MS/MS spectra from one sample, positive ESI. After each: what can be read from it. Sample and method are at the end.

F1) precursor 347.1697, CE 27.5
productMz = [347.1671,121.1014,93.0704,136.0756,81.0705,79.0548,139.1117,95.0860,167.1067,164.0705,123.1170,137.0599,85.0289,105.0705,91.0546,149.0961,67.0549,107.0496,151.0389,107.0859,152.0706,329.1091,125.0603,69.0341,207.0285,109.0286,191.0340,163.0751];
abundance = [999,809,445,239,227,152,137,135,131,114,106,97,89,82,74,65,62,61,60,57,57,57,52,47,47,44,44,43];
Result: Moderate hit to [(2S,3R,4S,5S,6R)-3,4,5-trihydroxy-6-(hydroxymethyl)oxan-2-yl] (2E,6E)-8-hydroxy-2,6-dimethylocta-2,6-dienoate, CC(=CCO)CCC=C(C)C(=O)OC1OC(CO)C(O)C(O)C1O; C16H26O8 as [M+H]+. The formula is firmer than the structure.
Fragment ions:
  67.0549 C5H7+
  69.0341 C4H5O+
  79.0548 C6H7+
  81.0705 C6H9+
  85.0289 C4H5O2+
  91.0546 C7H7+
  93.0704 C7H9+
  95.0860 C7H11+
  105.0705 C8H9+
  107.0859 C8H11+
  109.0286 C6H5O2+
  121.1014 C9H13+
  123.1170 C9H15+
  125.0603 C7H9O2+
  139.1117 C9H15O+
  149.0961 C10H13O+
  167.1067 C10H15O2+
  347.1671 C16H27O8+ precursor

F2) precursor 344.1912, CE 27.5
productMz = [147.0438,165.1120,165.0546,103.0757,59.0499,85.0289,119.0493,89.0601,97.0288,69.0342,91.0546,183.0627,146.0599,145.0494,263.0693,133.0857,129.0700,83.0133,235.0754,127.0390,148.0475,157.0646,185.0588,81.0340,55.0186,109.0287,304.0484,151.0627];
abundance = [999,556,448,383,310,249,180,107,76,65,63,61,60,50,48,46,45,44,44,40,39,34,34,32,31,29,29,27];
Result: Ion C13H30NO9+, likely [M+NH4]+ of C13H26O9; structure open. (p = 0.97).
Fragment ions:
  59.0499 C3H7O+
  69.0342 C4H5O+
  83.0133 C4H3O2+
  85.0289 C4H5O2+
  89.0601 C4H9O2+
  91.0546 C7H7+
  97.0288 C5H5O2+
  103.0757 C5H11O2+
  119.0493 C8H7O+
  127.0390 C6H7O3+
  129.0700 C10H9+
  133.0857 C6H13O3+
  145.0494 C6H9O4+
  147.0438 C9H7O2+
  165.0546 C9H9O3+
  165.1120 C7H17O4+
Ranked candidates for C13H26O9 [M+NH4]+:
  COCCOCCOCCOC1OC(CO)C(O)C(O)C1O (in silico): 0.21
  none of these: 0.79

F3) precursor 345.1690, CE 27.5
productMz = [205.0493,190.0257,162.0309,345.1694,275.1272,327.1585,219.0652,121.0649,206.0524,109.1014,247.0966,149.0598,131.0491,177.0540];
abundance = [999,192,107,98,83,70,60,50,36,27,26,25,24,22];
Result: Composition C20H25O5+; not identified further. (p = 1.00).
Fragment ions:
  121.0649 C8H9O+
  162.0309 C9H6O3+•
  190.0257 C10H6O4+•
  205.0493 C11H9O4+
  219.0652 C12H11O4+
  275.1272 C16H19O4+
  327.1585 C20H23O4+
  345.1694 C20H25O5+ precursor

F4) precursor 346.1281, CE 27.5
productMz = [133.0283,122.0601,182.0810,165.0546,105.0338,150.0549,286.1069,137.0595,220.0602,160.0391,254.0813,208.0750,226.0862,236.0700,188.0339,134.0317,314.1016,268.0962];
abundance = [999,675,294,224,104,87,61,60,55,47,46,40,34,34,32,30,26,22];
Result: Ion C18H20NO6+, likely [M+H]+ of C18H19NO6; structure open. (p = 0.91).
Fragment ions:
  105.0338 C7H5O+
  122.0601 C7H8NO+
  133.0283 C8H5O2+
  137.0595 C8H9O2+
  150.0549 C8H8NO2+
  160.0391 C9H6NO2+
  165.0546 C9H9O3+
  182.0810 C9H12NO3+
  208.0750 C14H10NO+
  220.0602 C11H10NO4+
  254.0813 C15H12NO3+
  286.1069 C16H16NO4+

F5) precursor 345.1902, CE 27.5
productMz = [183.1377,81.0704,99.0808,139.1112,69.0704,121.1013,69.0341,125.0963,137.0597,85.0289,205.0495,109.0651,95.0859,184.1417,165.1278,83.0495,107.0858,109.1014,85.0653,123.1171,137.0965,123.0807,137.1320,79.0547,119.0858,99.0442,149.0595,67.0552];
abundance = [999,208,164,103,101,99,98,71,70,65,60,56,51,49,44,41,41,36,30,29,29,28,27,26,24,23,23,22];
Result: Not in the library, but it fragments like Megastigm-5-en-4-one 9-glucoside (CC1=C(CCC(C)OC2OC(CO)C(O)C(O)C2O)C(C)(C)CCC1=O) offset by -28.0313 = -C2H4. Likely C17H28O7, observed as [M+H]+. Treat the relationship as a lead only.
Fragment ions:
  67.0552 C5H7+
  69.0341 C4H5O+
  69.0704 C5H9+
  79.0547 C6H7+
  81.0704 C6H9+
  83.0495 C5H7O+
  85.0289 C4H5O2+
  85.0653 C5H9O+
  95.0859 C7H11+
  107.0858 C8H11+
  109.0651 C7H9O+
  109.1014 C8H13+
  119.0858 C9H11+
  121.1013 C9H13+
  123.0807 C8H11O+
  123.1171 C9H15+
  137.0965 C9H13O+
  165.1278 C11H17O+
  183.1377 C11H19O2+

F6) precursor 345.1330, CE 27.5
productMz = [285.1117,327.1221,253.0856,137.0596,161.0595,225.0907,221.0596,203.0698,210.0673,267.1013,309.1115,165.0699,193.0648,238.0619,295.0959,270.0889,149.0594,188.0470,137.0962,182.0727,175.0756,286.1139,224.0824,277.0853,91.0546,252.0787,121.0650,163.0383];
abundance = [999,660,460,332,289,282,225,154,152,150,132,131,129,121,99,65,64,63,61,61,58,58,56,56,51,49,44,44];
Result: Ion C19H21O6+, likely [M+H]+ of C19H20O6; structure open. (p = 0.81).
Fragment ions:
  91.0546 C7H7+
  121.0650 C8H9O+
  137.0596 C8H9O2+
  137.0962 C9H13O+
  149.0594 C9H9O2+
  161.0595 C10H9O2+
  163.0383 C9H7O3+
  165.0699 C13H9+
  175.0756 C11H11O2+
  193.0648 C14H9O+
  203.0698 C12H11O3+
  210.0673 C14H10O2+•
  225.0907 C15H13O2+
  238.0619 C15H10O3+•
  253.0856 C16H13O3+
  267.1013 C17H15O3+
  277.0853 C18H13O3+
  285.1117 C17H17O4+
  295.0959 C18H15O4+
  309.1115 C19H17O4+
  327.1221 C19H19O5+

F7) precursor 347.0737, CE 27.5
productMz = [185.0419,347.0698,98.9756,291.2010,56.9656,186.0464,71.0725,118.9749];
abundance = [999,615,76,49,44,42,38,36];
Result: No confident match or formula.

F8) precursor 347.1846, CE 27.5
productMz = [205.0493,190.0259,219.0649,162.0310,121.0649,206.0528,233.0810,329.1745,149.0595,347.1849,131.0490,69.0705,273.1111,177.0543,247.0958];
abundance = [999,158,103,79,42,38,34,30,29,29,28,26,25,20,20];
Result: Composition C20H27O5+; not identified further. (p = 1.00).
Fragment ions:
  121.0649 C8H9O+
  190.0259 C10H6O4+•
  205.0493 C11H9O4+
  219.0649 C12H11O4+
  347.1849 C20H27O5+ precursor

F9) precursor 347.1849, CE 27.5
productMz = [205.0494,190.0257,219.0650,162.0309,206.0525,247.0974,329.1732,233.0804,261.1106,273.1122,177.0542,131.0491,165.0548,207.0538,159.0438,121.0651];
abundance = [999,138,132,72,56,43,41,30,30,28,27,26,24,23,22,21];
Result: Composition C20H27O5+; not identified further. (p = 1.00).
Fragment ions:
  190.0257 C10H6O4+•
  205.0494 C11H9O4+
  219.0650 C12H11O4+
  247.0974 C14H15O4+

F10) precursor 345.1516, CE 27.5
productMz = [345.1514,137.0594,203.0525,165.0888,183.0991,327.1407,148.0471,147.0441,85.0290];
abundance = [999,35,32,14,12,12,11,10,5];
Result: Ion C14H26NaO8+, likely [M+Na]+ of C14H26O8; structure open. (p = 0.98).
Fragment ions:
  85.0290 C4H5O2+
  137.0594 C8H9O2+
  147.0441 C9H7O2+
  165.0888 C8H14NaO2+
  183.0991 C8H16NaO3+
  203.0525 C6H12NaO6+
  327.1407 C14H24NaO7+
  345.1514 C14H26NaO8+ precursor

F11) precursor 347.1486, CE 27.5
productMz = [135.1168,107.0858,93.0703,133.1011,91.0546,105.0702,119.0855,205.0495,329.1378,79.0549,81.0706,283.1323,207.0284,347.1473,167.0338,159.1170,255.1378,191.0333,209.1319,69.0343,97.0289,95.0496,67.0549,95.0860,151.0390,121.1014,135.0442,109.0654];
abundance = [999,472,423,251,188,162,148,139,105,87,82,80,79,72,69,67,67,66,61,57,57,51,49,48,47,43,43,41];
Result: Composition C19H23O6+; not identified further. (p = 1.00).
Fragment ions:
  67.0549 C5H7+
  69.0343 C4H5O+
  79.0549 C6H7+
  81.0706 C6H9+
  91.0546 C7H7+
  93.0703 C7H9+
  95.0496 C6H7O+
  95.0860 C7H11+
  97.0289 C5H5O2+
  105.0702 C8H9+
  107.0858 C8H11+
  109.0654 C7H9O+
  119.0855 C9H11+
  121.1014 C9H13+
  133.1011 C10H13+
  135.0442 C8H7O2+
  135.1168 C10H15+
  151.0390 C8H7O3+
  159.1170 C12H15+
  167.0338 C8H7O4+
  191.0333 C10H7O4+
  205.0495 C11H9O4+
  207.0284 C10H7O5+
  209.1319 C16H17+
  255.1378 C17H19O2+
  283.1323 C18H19O3+
  329.1378 C19H21O5+
  347.1473 C19H23O6+ precursor

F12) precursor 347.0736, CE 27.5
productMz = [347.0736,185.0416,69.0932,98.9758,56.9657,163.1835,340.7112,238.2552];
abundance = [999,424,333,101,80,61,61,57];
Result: Unassigned.

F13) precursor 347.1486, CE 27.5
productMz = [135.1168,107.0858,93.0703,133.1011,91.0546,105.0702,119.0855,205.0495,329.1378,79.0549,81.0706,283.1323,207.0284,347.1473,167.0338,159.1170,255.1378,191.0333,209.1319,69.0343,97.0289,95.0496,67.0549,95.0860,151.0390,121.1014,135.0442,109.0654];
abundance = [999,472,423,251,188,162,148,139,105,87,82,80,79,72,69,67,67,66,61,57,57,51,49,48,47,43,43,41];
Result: Composition C19H23O6+; not identified further. (p = 1.00).
Fragment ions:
  67.0549 C5H7+
  69.0343 C4H5O+
  79.0549 C6H7+
  81.0706 C6H9+
  91.0546 C7H7+
  93.0703 C7H9+
  95.0496 C6H7O+
  95.0860 C7H11+
  97.0289 C5H5O2+
  105.0702 C8H9+
  107.0858 C8H11+
  109.0654 C7H9O+
  119.0855 C9H11+
  121.1014 C9H13+
  133.1011 C10H13+
  135.0442 C8H7O2+
  135.1168 C10H15+
  151.0390 C8H7O3+
  159.1170 C12H15+
  167.0338 C8H7O4+
  191.0333 C10H7O4+
  205.0495 C11H9O4+
  207.0284 C10H7O5+
  209.1319 C16H17+
  255.1378 C17H19O2+
  283.1323 C18H19O3+
  329.1378 C19H21O5+
  347.1473 C19H23O6+ precursor

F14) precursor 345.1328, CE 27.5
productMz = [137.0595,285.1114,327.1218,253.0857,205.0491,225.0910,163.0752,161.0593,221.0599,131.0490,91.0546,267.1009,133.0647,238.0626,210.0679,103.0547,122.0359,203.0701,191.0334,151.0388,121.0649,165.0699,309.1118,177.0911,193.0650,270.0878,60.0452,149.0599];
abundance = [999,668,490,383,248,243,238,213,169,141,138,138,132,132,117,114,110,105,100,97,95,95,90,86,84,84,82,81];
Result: Ion C19H21O6+, likely [M+H]+ of C19H20O6; structure open. (p = 0.77).
Fragment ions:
  91.0546 C7H7+
  103.0547 C8H7+
  121.0649 C8H9O+
  122.0359 C7H6O2+•
  131.0490 C9H7O+
  133.0647 C9H9O+
  137.0595 C8H9O2+
  149.0599 C9H9O2+
  151.0388 C8H7O3+
  161.0593 C10H9O2+
  163.0752 C10H11O2+
  165.0699 C13H9+
  177.0911 C11H13O2+
  191.0334 C10H7O4+
  193.0650 C14H9O+
  203.0701 C12H11O3+
  205.0491 C11H9O4+
  210.0679 C14H10O2+•
  225.0910 C15H13O2+
  238.0626 C15H10O3+•
  253.0857 C16H13O3+
  267.1009 C17H15O3+
  285.1114 C17H17O4+
  309.1118 C19H17O4+
  327.1218 C19H19O5+

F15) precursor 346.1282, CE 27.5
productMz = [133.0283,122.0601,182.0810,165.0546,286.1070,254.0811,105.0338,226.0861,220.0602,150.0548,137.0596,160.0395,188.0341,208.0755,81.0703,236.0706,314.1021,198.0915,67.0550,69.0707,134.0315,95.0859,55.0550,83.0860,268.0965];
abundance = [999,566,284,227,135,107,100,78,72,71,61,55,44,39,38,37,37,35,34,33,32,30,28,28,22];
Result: Composition C18H20NO6+; not identified further. (p = 0.98).
Fragment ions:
  105.0338 C7H5O+
  122.0601 C7H8NO+
  133.0283 C8H5O2+
  137.0596 C8H9O2+
  150.0548 C8H8NO2+
  160.0395 C9H6NO2+
  165.0546 C9H9O3+
  182.0810 C9H12NO3+
  188.0341 C10H6NO3+
  220.0602 C11H10NO4+
  226.0861 C14H12NO2+
  254.0811 C15H12NO3+
  286.1070 C16H16NO4+

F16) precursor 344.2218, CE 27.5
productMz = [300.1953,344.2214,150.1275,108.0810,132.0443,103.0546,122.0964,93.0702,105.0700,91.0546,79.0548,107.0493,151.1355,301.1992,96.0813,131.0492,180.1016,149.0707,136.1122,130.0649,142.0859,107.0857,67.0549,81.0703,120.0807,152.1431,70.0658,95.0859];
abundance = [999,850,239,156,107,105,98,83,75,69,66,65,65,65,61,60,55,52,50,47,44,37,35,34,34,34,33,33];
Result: Composition C21H30NO3+; not identified further. (p = 0.97).
Fragment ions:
  79.0548 C6H7+
  91.0546 C7H7+
  93.0702 C7H9+
  96.0813 C6H10N+
  103.0546 C8H7+
  105.0700 C8H9+
  107.0493 C7H7O+
  108.0810 C7H10N+
  122.0964 C8H12N+
  130.0649 C9H8N+
  131.0492 C9H7O+
  132.0443 C8H6NO+
  136.1122 C9H14N+
  142.0859 C7H12NO2+
  150.1275 C10H16N+
  180.1016 C10H14NO2+
  300.1953 C19H26NO2+
  344.2214 C21H30NO3+ precursor

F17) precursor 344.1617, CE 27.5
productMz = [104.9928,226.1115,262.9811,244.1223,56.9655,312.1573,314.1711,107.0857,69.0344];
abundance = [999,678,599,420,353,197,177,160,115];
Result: No confident match or formula.

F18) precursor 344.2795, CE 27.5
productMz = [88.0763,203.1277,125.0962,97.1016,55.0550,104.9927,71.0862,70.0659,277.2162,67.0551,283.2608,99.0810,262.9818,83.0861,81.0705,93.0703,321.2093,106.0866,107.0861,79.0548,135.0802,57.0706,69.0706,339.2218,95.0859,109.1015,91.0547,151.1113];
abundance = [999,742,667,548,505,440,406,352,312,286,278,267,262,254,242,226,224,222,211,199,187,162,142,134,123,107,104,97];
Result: Composition C19H38NO4+; not identified further. (p = 0.98).
Fragment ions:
  55.0550 C4H7+
  57.0706 C4H9+
  67.0551 C5H7+
  69.0706 C5H9+
  71.0862 C5H11+
  79.0548 C6H7+
  81.0705 C6H9+
  83.0861 C6H11+
  91.0547 C7H7+
  93.0703 C7H9+
  95.0859 C7H11+
  97.1016 C7H13+
  99.0810 C6H11O+
  107.0861 C8H11+
  109.1015 C8H13+
  125.0962 C8H13O+
  135.0802 C9H11O+
  151.1113 C10H15O+
  203.1277 C10H19O4+
  277.2162 C18H29O2+

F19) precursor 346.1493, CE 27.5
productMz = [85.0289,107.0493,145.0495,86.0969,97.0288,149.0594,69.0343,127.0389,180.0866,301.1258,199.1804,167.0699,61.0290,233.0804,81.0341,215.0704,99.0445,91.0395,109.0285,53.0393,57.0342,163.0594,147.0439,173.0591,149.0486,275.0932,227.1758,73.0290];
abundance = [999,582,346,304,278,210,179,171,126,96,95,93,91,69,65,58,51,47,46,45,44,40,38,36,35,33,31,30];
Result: Composition C15H24NO8+; not identified further. Likely class: Organooxygen compounds. (p = 1.00).
Fragment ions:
  53.0393 C4H5+
  57.0342 C3H5O+
  61.0290 C2H5O2+
  69.0343 C4H5O+
  81.0341 C5H5O+
  85.0289 C4H5O2+
  91.0395 C3H7O3+
  97.0288 C5H5O2+
  99.0445 C5H7O2+
  107.0493 C7H7O+
  109.0285 C6H5O2+
  127.0389 C6H7O3+
  145.0495 C6H9O4+
  149.0594 C9H9O2+
  163.0594 C6H11O5+
  167.0699 C9H11O3+
  180.0866 C6H14NO5+
  215.0704 C13H11O3+
  233.0804 C13H13O4+

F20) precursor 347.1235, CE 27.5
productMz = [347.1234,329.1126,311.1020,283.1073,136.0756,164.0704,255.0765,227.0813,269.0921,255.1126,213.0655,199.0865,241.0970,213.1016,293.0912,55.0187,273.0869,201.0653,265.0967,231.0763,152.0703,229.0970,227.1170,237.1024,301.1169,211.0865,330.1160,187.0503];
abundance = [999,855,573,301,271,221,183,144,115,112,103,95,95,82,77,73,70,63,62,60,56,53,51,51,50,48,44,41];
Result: Ion C17H19N2O6+, likely [M+H]+ of C17H18N2O6; structure open. (p = 0.87).
Fragment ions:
  55.0187 C3H3O+
  136.0756 C8H10NO+
  152.0703 C8H10NO2+
  164.0704 C9H10NO2+
  187.0503 C10H7N2O2+
  199.0865 C12H11N2O+
  201.0653 C11H9N2O2+
  211.0865 C13H11N2O+
  213.0655 C12H9N2O2+
  213.1016 C13H13N2O+
  227.0813 C13H11N2O2+
  229.0970 C13H13N2O2+
  231.0763 C12H11N2O3+
  237.1024 C15H13N2O+
  241.0970 C14H13N2O2+
  255.0765 C14H11N2O3+
  255.1126 C15H15N2O2+
  265.0967 C16H13N2O2+
  269.0921 C15H13N2O3+
  273.0869 C14H13N2O4+
  283.1073 C16H15N2O3+
  293.0912 C17H13N2O3+
  311.1020 C17H15N2O4+
  329.1126 C17H17N2O5+
  347.1234 C17H19N2O6+ precursor

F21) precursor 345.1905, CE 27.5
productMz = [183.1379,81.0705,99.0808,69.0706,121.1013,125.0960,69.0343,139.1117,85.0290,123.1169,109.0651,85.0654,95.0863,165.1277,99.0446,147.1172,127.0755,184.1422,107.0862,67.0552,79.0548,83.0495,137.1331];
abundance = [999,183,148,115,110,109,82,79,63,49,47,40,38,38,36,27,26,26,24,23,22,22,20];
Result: Level 3: related to the [M+H]+ ion of Megastigm-5-en-4-one 9-glucoside, CC1=C(CCC(C)OC2OC(CO)C(O)C(O)C2O)C(C)(C)CCC1=O, with -C2H4 (-28.0313 Da). Likely C17H28O7, observed as [M+H]+. The link is tentative.
Fragment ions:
  67.0552 C5H7+
  69.0343 C4H5O+
  69.0706 C5H9+
  79.0548 C6H7+
  81.0705 C6H9+
  83.0495 C5H7O+
  85.0290 C4H5O2+
  85.0654 C5H9O+
  95.0863 C7H11+
  107.0862 C8H11+
  109.0651 C7H9O+
  121.1013 C9H13+
  123.1169 C9H15+
  147.1172 C11H15+
  165.1277 C11H17O+
  183.1379 C11H19O2+

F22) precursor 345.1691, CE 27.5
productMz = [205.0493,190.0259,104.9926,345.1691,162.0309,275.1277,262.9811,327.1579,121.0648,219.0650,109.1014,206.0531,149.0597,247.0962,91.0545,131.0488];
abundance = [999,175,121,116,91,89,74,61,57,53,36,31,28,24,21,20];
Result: Composition C20H25O5+; not identified further. Likely class: Coumarins and derivatives. (p = 1.00).
Fragment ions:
  121.0648 C8H9O+
  190.0259 C10H6O4+•
  205.0493 C11H9O4+
  219.0650 C12H11O4+
  275.1277 C16H19O4+
  327.1579 C20H23O4+
  345.1691 C20H25O5+ precursor

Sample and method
Species named by the depositors: Clematis chinensis
Instrument: Q Exactive
Title: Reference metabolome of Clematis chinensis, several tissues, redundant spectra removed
